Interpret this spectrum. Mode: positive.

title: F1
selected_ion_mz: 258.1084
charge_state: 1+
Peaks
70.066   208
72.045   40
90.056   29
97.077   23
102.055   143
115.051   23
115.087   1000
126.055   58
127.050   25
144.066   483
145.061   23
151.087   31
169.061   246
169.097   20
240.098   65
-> Composition C10H16N3O5+; not identified further. Likely class: Carboxylic acids and derivatives. Observed at 4.6 min.
Annotated peaks: m/z 70.066 C4H8N+; m/z 72.045 C3H6NO+; m/z 102.055 C4H8NO2+; m/z 115.087 C5H11N2O+; m/z 126.055 C6H8NO2+; m/z 144.066 C6H10NO3+; m/z 169.061 C7H9N2O3+ (loss of C3H7NO2); m/z 240.098 C10H14N3O4+ (loss of H2O)

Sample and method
Acquired on: Q Exactive
This injection: extract: PBS; run type: medium control; medium: SY
Project: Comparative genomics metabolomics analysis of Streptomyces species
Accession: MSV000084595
